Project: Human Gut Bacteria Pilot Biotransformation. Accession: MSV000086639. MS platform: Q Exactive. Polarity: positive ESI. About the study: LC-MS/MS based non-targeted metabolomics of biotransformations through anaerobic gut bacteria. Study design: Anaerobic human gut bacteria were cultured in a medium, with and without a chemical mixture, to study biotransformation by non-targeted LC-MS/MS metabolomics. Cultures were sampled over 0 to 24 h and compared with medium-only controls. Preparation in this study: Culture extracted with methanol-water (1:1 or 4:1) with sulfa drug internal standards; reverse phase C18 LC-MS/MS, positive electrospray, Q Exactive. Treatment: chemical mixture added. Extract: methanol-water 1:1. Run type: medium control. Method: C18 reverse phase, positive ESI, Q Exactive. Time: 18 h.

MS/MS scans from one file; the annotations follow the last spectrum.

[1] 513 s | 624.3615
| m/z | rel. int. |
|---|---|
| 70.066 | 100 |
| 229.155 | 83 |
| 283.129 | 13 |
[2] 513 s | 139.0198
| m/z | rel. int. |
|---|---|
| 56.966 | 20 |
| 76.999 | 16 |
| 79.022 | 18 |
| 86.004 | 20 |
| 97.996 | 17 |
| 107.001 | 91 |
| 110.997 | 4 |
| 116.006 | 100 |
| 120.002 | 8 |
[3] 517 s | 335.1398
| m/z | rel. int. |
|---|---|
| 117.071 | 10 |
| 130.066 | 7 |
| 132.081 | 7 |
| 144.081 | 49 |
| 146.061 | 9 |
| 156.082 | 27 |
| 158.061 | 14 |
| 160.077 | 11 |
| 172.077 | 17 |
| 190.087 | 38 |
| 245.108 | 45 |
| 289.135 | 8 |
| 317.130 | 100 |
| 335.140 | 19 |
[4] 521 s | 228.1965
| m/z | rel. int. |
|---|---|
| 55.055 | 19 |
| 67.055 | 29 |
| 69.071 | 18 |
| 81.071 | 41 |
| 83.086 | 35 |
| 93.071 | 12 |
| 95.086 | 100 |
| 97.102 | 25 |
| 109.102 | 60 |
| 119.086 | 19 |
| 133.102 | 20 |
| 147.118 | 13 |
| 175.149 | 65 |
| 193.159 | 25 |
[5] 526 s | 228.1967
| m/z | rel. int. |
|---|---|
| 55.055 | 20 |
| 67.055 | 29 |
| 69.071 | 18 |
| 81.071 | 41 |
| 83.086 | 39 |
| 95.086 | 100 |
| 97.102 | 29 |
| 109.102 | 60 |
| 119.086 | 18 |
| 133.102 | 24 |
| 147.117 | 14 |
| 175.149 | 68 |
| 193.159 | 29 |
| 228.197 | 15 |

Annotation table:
1 (624.3615): No annotation.
2 (139.0198): No confident match or formula.
3 (335.1398): Composition C20H19N2O3+; not identified further.
Fragment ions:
- 117.071 C9H9+
- 130.066 C9H8N+
- 132.081 C9H10N+
- 144.081 C10H10N+ (C10H9NO3 lost)
- 146.061 C9H8NO+ (C11H11NO2 lost)
- 156.082 C11H10N+ (C9H9NO3 lost)
- 158.061 C10H8NO+ (C10H11NO2 lost)
- 160.077 C10H10NO+ (C10H9NO2 lost)
- 172.077 C11H10NO+ (C9H9NO2 lost)
- 190.087 C11H12NO2+ (C9H7NO lost)
- 245.108 C17H13N2+ (C3H6O3 lost)
- 289.135 C19H17N2O+ (CH2O2 lost)
- 317.130 C20H17N2O2+ (H2O lost)
- 335.140 C20H19N2O3+ (precursor)
4 (228.1965): Composition C13H26NO2+; not identified further.
Fragment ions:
- 55.055 C4H7+ (C9H19NO2 lost)
- 67.055 C5H7+ (C8H19NO2 lost)
- 69.071 C5H9+ (C8H17NO2 lost)
- 81.071 C6H9+ (C7H17NO2 lost)
- 83.086 C6H11+ (C7H15NO2 lost)
- 93.071 C7H9+ (C6H17NO2 lost)
- 95.086 C7H11+ (C6H15NO2 lost)
- 97.102 C7H13+ (C6H13NO2 lost)
- 109.102 C8H13+ (C5H13NO2 lost)
- 119.086 C9H11+ (C4H15NO2 lost)
- 133.102 C10H13+ (C3H13NO2 lost)
- 147.118 C11H15+ (C2H11NO2 lost)
- 175.149 C13H19+ (2 H2O + NH3 lost)
- 193.159 C13H21O+ (H2O + NH3 lost)
5 (228.1967): Composition C13H26NO2+; not identified further. Confidence 1.00.
Fragment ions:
- 55.055 C4H7+ (C9H19NO2 lost)
- 67.055 C5H7+ (C8H19NO2 lost)
- 69.071 C5H9+ (C8H17NO2 lost)
- 81.071 C6H9+ (C7H17NO2 lost)
- 83.086 C6H11+ (C7H15NO2 lost)
- 95.086 C7H11+ (C6H15NO2 lost)
- 97.102 C7H13+ (C6H13NO2 lost)
- 109.102 C8H13+ (C5H13NO2 lost)
- 119.086 C9H11+ (C4H15NO2 lost)
- 133.102 C10H13+ (C3H13NO2 lost)
- 147.117 C11H15+ (C2H11NO2 lost)
- 175.149 C13H19+ (2 H2O + NH3 lost)
- 193.159 C13H21O+ (H2O + NH3 lost)
- 228.197 C13H26NO2+ (precursor)
